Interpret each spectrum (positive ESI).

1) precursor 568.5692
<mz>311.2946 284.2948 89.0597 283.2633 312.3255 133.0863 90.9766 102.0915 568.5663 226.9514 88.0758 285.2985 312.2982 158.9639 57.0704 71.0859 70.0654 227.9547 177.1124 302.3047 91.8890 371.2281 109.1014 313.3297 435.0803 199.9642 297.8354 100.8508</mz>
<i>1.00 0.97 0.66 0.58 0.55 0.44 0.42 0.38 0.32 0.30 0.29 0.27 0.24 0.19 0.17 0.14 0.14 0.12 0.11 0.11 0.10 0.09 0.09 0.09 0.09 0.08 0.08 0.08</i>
<assignment>"C20H39O2+" "C18H38NO+" "" "C18H35O2+" "C20H42NO+" "" "" "" "precursor" "" "" "" "" "" "C4H9+" "C5H11+" "" "" "" "C18H40NO2+" "" "" "C8H13+" "" "" "" "" ""</assignment>
ID: Composition C36H74NO3+; not identified further. tR 7.3 min.

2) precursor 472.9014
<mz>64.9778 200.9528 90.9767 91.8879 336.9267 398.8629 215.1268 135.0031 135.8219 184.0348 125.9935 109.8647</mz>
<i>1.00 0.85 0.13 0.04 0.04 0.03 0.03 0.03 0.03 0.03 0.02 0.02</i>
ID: Not annotated. tR 7.4 min.

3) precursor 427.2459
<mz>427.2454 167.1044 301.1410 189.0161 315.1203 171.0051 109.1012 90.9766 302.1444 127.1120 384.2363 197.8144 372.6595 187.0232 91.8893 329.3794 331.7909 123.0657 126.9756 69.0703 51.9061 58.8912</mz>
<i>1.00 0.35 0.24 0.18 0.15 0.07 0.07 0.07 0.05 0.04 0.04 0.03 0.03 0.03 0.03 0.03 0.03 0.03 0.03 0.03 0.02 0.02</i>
<assignment>"precursor" "C8H16NaO2+" "C16H22NaO4+" "C8H6NaO4+" "C16H20NaO5+" "" "C8H13+" "" "" "C8H15O+" "" "" "" "" "" "" "" "C4H11O4+" "" "C5H9+" "" ""</assignment>
ID: C24H36NaO5+; most likely C24H36O5 as [M+Na]+. No structure assigned. Class: Benzene and substituted derivatives. tR 7.4 min.
Chance of each structure for C24H36O5 [M+Na]+: CCCCC(CC)COC(=O)c1ccccc1C(=O)OCC(CC)CCC(C)=O (in silico), p=8%; 2-O-octanoyl 1-O-octyl benzene-1,2-dicarboxylate, CCCCCCCCOC(=O)c1ccccc1C(=O)OC(=O)CCCCCCC, p=5%; none of these, p=87%

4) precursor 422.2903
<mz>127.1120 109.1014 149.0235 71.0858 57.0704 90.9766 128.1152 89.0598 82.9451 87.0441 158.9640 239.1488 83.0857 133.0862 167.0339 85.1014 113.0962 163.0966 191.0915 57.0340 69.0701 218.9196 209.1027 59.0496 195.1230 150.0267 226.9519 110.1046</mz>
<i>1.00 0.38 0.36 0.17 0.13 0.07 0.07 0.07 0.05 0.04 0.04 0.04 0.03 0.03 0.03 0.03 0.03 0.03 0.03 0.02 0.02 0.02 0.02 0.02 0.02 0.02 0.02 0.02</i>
<assignment>"C8H15O+" "C8H13+" "C8H5O3+" "C5H11+" "C4H9+" "" "" "" "" "C4H7O2+" "" "" "" "" "" "" "" "" "" "" "" "" "" "" "" "" "" ""</assignment>
ID: Composition C24H40NO5+; not identified further. tR 7.4 min.
Chance of each structure for C24H36O5 [M+NH4]+: CCCCC(CC)COC(=O)c1ccccc1C(=O)OCC(CC)CCC(C)=O (in silico), p=11%; none of these, p=89%

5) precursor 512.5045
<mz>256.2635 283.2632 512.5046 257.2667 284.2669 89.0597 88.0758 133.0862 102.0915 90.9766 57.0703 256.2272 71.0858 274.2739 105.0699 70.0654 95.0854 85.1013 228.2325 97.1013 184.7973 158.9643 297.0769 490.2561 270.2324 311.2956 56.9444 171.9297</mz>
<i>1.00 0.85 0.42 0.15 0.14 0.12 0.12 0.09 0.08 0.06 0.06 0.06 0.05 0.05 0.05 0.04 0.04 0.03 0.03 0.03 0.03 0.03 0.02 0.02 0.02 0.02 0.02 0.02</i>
<assignment>"C16H34NO+" "C18H35O2+" "precursor" "" "" "" "C4H10NO+" "" "C5H12NO+" "" "C4H9+" "C15H30NO2+" "C5H11+" "C16H36NO2+" "C8H9+" "C4H8N+" "" "" "" "" "" "" "" "" "" "" "" ""</assignment>
ID: Composition C32H66NO3+; not identified further. tR 7.4 min.

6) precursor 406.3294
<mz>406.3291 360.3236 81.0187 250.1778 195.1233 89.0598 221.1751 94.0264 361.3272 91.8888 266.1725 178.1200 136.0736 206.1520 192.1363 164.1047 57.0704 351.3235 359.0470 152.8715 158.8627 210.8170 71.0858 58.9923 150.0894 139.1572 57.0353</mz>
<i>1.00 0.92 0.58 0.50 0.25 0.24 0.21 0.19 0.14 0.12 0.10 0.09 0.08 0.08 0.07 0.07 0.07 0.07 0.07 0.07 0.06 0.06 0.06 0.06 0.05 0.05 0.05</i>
<assignment>"precursor" "C22H43NNaO+ (CH2O2 lost)" "" "C13H25NNaO2+" "" "" "" "C3H5NNaO+" "" "" "C13H25NNaO3+" "C9H17NNaO+" "C6H11NNaO+" "C11H21NNaO+" "C10H19NNaO+" "C8H15NNaO+" "C4H9+" "C21H44NaO2+ (C2HNO lost)" "" "" "" "" "C5H11+" "" "C7H13NNaO+" "" ""</assignment>
ID: C23H45NNaO3+; most likely C23H45NO3 as [M+Na]+. No structure assigned. This ion alone may not settle the call. tR 7.8 min.

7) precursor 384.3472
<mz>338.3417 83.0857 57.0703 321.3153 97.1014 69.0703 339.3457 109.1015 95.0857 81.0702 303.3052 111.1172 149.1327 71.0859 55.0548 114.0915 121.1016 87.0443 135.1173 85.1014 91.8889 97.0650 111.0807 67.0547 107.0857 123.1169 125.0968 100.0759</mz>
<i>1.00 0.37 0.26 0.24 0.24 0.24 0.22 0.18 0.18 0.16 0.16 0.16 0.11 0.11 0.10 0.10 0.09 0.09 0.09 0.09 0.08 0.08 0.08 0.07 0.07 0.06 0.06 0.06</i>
<assignment>"C22H44NO+ (CH2O2 lost)" "C6H11+" "C4H9+" "C22H41O+ (CH5NO2 lost)" "C7H13+" "C5H9+" "" "C8H13+" "C7H11+" "C6H9+" "C22H39+ (CH7NO3 lost)" "C8H15+" "C11H17+" "C5H11+" "C4H7+" "C6H12NO+" "C9H13+" "C4H7O2+" "C10H15+" "C6H13+" "" "C6H9O+" "C7H11O+" "C5H7+" "C8H11+" "C9H15+" "C8H13O+" "C5H10NO+"</assignment>
ID: C23H46NO3+; most likely C23H45NO3 as [M+H]+. No structure assigned. tR 7.9 min.
Chance of each structure for C23H45NO3 [M+H]+: 23-amino-23-oxotricosanoic acid, NC(=O)CCCCCCCCCCCCCCCCCCCCCC(=O)O, p=14%; none of these, p=86%

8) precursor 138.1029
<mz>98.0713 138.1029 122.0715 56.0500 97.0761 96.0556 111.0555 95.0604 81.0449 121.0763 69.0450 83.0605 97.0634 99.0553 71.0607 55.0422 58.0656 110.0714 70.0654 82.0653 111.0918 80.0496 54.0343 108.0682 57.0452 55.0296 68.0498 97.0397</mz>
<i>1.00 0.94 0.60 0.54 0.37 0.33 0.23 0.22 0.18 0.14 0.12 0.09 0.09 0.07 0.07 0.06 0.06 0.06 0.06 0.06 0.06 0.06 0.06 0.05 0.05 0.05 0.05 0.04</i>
<assignment>"C4H8N3+ (C3H4 lost)" "precursor" "C6H8N3+ (CH4 lost)" "C3H6N+ (C4H6N2 lost)" "C5H9N2+ (C2H3N lost)" "C4H6N3+ (C3H6 lost)" "" "C5H7N2+ (C2H5N lost)" "C4H5N2+ (C3H7N lost)" "C7H9N2+ (NH3 lost)" "C3H5N2+ (C4H7N lost)" "C4H7N2+ (C3H5N lost)" "" "" "C3H7N2+ (C4H5N lost)" "" "C3H8N+ (C4H4N2 lost)" "C5H8N3+ (C2H4 lost)" "C4H8N+ (C3H4N2 lost)" "C5H8N+ (C2H4N2 lost)" "C6H11N2+ (HCN lost)" "C5H6N+ (C2H6N2 lost)" "C3H4N+ (C4H8N2 lost)" "" "C2H5N2+ (C5H7N lost)" "C2H3N2+ (C5H9N lost)" "C4H6N+ (C3H6N2 lost)" ""</assignment>
ID: Composition C7H12N3+; not identified further. tR 8.0 min.

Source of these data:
Acquired on: Q Exactive
Study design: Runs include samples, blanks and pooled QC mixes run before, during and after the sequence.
Method: start of sequence
Run type: pooled QC
Study: Laboratory UC Berkeley Metabolomics
